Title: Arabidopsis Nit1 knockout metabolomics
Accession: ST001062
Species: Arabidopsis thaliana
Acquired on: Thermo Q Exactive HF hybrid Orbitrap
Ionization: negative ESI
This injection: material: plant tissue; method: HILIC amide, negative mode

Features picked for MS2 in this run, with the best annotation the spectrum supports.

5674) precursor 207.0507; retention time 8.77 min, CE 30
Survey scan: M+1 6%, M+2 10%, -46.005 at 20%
- 55.018	22 (C3H3O- (C4H8O6 lost))
- 59.013	100 (C2H3O2- (C5H8O5 lost))
- 71.013	6 (C3H3O2- (C4H8O5 lost))
- 73.028	3
- 75.007	27 (C2H3O3- (C5H8O4 lost))
- 85.028	6 (C4H5O2- (C3H6O5 lost))
- 87.008	35 (C3H3O3- (C4H8O4 lost))
- 89.023	3
- 99.008	6 (C4H3O3- (C3H8O4 lost))
- 117.018	41 (C4H5O4- (C3H6O3 lost))
- 129.018	69 (C5H5O4- (C2H6O3 lost))
- 135.044	9
- 147.029	27 (C5H7O5- (C2H4O2 lost))
- 207.051	14 (C7H11O7- (precursor))
Result: Composition C7H11O7-; not identified further.

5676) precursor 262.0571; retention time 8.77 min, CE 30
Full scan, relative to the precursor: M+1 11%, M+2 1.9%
- 85.028	41 (C4H5O2- (C5H7NO6 lost))
- 87.044	6 (C4H7O2- (C5H5NO6 lost))
- 96.044	100 (C5H6NO- (C4H6O7 lost))
- 97.028	7 (C5H5O2- (C4H7NO6 lost))
- 99.008	4 (C4H3O3- (C5H9NO5 lost))
- 112.039	4 (C5H6NO2- (C4H6O6 lost))
- 115.039	5 (C5H7O3- (C4H5NO5 lost))
- 128.034	6 (C5H6NO3- (C4H6O5 lost))
- 129.018	12 (C5H5O4- (C4H7NO4 lost))
- 141.019	6 (C6H5O4- (C3H7NO4 lost))
- 142.014	22 (C5H4NO4- (C4H8O4 lost))
- 158.045	23 (C6H8NO4- (C3H4O4 lost))
- 159.030	4 (C6H7O5- (C3H5NO3 lost))
- 202.035	9 (C7H8NO6- (C2H4O2 lost))
Result: Ion C9H12NO8-, likely [M-H]- of C9H13NO8; structure open.
Structure candidates for C9H13NO8 [M-H]-, most likely first: Ascorbalamic acid, O=C(O)C1CC(O)(C2(O)OCC(O)C2O)C(=O)N1, p=0.27; O=C1NC(=O)C(C2OC(CO)C(O)C(O)C2O)O1, p=0.05; something else, p=0.68

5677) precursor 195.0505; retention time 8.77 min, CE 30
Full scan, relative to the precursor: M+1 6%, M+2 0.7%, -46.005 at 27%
- 57.033	2 (C3H5O- (C3H6O6 lost))
- 59.013	12 (C2H3O2- (C4H8O5 lost))
- 71.013	7 (C3H3O2- (C3H8O5 lost))
- 72.992	2 (C2HO3- (C4H10O4 lost))
- 75.007	63 (C2H3O3- (C4H8O4 lost))
- 85.028	4 (C4H5O2- (C2H6O5 lost))
- 87.008	7 (C3H3O3- (C3H8O4 lost))
- 89.023	6 (C3H5O3- (C3H6O4 lost))
- 99.008	7 (C4H3O3- (C2H8O4 lost))
- 101.023	2
- 129.018	20 (C5H5O4- (CH6O3 lost))
- 159.029	2 (C6H7O5- (2 H2O lost))
- 177.040	16 (C6H9O6- (H2O lost))
- 195.051	100 (C6H11O7- (precursor))
Result: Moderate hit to Gluconic acid, O=C(O)C(O)C(O)C(O)C(O)CO; C6H12O7 as [M-H]-. The formula is firmer than the structure.

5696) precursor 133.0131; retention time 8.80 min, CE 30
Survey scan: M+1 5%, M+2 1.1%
- 54.034	2
- 66.018	2
- 71.013	57 (C3H3O2- (CH2O3 lost))
- 72.992	12 (C2HO3- (C2H4O2 lost))
- 89.023	7 (C3H5O3- (CO2 lost))
- 115.003	100 (C4H3O4- (H2O lost))
- 133.013	33 (C4H5O5- (precursor))
Result: Composition C4H5O5-; not identified further.

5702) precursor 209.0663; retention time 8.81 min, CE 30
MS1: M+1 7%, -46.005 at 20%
- 57.033	13 (C3H5O- (C4H8O6 lost))
- 59.013	12 (C2H3O2- (C5H10O5 lost))
- 71.013	5 (C3H3O2- (C4H10O5 lost))
- 72.992	11 (C2HO3- (C5H12O4 lost))
- 85.028	53 (C4H5O2- (C3H8O5 lost))
- 87.008	21 (C3H3O3- (C4H10O4 lost))
- 89.023	3 (C3H5O3- (C4H8O4 lost))
- 99.008	4 (C4H3O3- (C3H10O4 lost))
- 101.023	3 (C4H5O3- (C3H8O4 lost))
- 111.008	6 (C5H3O3- (C2H10O4 lost))
- 129.018	43 (C5H5O4- (C2H8O3 lost))
- 141.018	4 (C6H5O4- (CH8O3 lost))
- 159.029	9 (C6H7O5- (CH6O2 lost))
- 209.066	100 (C7H13O7- (precursor))
Result: Composition C7H13O7-; not identified further.

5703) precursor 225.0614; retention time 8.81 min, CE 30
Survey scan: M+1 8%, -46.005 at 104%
- 57.016	5
- 137.024	69
- 153.018	10 (C7H5O4- (H8O4 lost))
- 161.044	8 (C6H9O5- (CH2O2 + H2O lost))
- 179.056	100 (C6H11O6- (CH2O2 lost))
- 181.013	23
- 191.224	6
Result: Composition C7H13O8-; not identified further. Likely class: Organooxygen compounds.

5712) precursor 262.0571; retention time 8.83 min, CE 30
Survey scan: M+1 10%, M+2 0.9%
- 85.028	43 (C4H5O2- (C5H7NO6 lost))
- 87.044	5 (C4H7O2- (C5H5NO6 lost))
- 96.044	100 (C5H6NO- (C4H6O7 lost))
- 97.028	5 (C5H5O2- (C4H7NO6 lost))
- 112.039	5 (C5H6NO2- (C4H6O6 lost))
- 115.039	6 (C5H7O3- (C4H5NO5 lost))
- 128.034	7 (C5H6NO3- (C4H6O5 lost))
- 129.018	13 (C5H5O4- (C4H7NO4 lost))
- 140.034	6 (C6H6NO3- (C3H6O5 lost))
- 141.018	7 (C6H5O4- (C3H7NO4 lost))
- 142.014	19 (C5H4NO4- (C4H8O4 lost))
- 158.045	22 (C6H8NO4- (C3H4O4 lost))
- 159.030	4 (C6H7O5- (C3H5NO3 lost))
- 202.035	10 (C7H8NO6- (C2H4O2 lost))
Result: Ion C9H12NO8-, likely [M-H]- of C9H13NO8; structure open.
Structure candidates for C9H13NO8 [M-H]-, most likely first: Ascorbalamic acid, O=C(O)C1CC(O)(C2(O)OCC(O)C2O)C(=O)N1, p=0.27; O=C1NC(=O)C(C2OC(CO)C(O)C(O)C2O)O1, p=0.05; something else, p=0.68

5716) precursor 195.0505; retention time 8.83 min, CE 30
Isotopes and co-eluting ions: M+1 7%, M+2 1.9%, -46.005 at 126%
- 57.033	2 (C3H5O- (C3H6O6 lost))
- 59.013	9 (C2H3O2- (C4H8O5 lost))
- 71.013	6 (C3H3O2- (C3H8O5 lost))
- 72.992	2 (C2HO3- (C4H10O4 lost))
- 75.007	54 (C2H3O3- (C4H8O4 lost))
- 85.028	2 (C4H5O2- (C2H6O5 lost))
- 87.007	6 (C3H3O3- (C3H8O4 lost))
- 89.023	6 (C3H5O3- (C3H6O4 lost))
- 99.008	6 (C4H3O3- (C2H8O4 lost))
- 129.018	17 (C5H5O4- (CH6O3 lost))
- 141.018	2
- 159.029	2 (C6H7O5- (2 H2O lost))
- 177.040	17 (C6H9O6- (H2O lost))
- 195.051	100 (C6H11O7- (precursor))
Result: Tentative: Gluconic acid (C6H12O7, [M-H]-), C(O)(C(O)C(=O)O)C(O)C(O)CO, or a close isomer.

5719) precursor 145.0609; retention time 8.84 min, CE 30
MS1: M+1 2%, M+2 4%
- 59.891	18
- 127.050	100 (C5H7N2O2- (H2O lost))
- 128.034	37 (C5H6NO3- (NH3 lost))
- 145.061	96 (C5H9N2O3- (precursor))
Result: Composition C5H9N2O3-; not identified further.

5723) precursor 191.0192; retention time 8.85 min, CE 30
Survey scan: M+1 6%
- 57.033	49 (C3H5O- (C3H2O6 lost))
- 59.013	44 (C2H3O2- (C4H4O5 lost))
- 71.013	22 (C3H3O2- (C3H4O5 lost))
- 72.992	15 (C2HO3- (C4H6O4 lost))
- 83.012	16 (C4H3O2- (C2H4O5 lost))
- 85.028	31 (C4H5O2- (C2H2O5 lost))
- 87.008	100 (C3H3O3- (C3H4O4 lost))
- 99.008	37 (C4H3O3- (C2H4O4 lost))
- 101.023	15 (C4H5O3- (C2H2O4 lost))
- 102.948	42
- 111.008	27 (C5H3O3- (CH4O4 lost))
- 129.018	75 (C5H5O4- (CH2O3 lost))
- 133.013	13 (C4H5O5- (C2H2O2 lost))
- 147.029	24 (C5H7O5- (CO2 lost))
Result: Ion C6H7O7-, likely [M-H]- of C6H8O7; structure open.
Structure candidates for C6H8O7 [M-H]-, most likely first: Citric acid, O=C(O)CC(O)(CC(=O)O)C(=O)O, p=0.42; Isocitric acid, O=C(O)CC(C(=O)O)C(O)C(=O)O, p=0.08; 2,3,4,5-tetrahydroxy-6-oxohex-2-enoic acid, O=CC(O)C(O)C(O)=C(O)C(=O)O, p=0.07; something else, p=0.43

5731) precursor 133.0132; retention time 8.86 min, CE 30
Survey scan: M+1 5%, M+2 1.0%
- 71.013	55 (C3H3O2- (CH2O3 lost))
- 72.992	12 (C2HO3- (C2H4O2 lost))
- 89.023	7 (C3H5O3- (CO2 lost))
- 115.003	100 (C4H3O4- (H2O lost))
- 133.013	28 (C4H5O5- (precursor))
Result: Composition C4H5O5-; not identified further.

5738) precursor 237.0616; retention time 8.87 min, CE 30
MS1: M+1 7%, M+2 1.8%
- 57.033	2
- 85.028	1
- 87.008	100 (C3H3O3- (C5H10O5 lost))
- 129.018	21 (C5H5O4- (C3H8O4 lost))
- 218.841	1
- 237.062	5 (C8H13O8- (precursor))
Result: Composition C8H13O8-; not identified further.
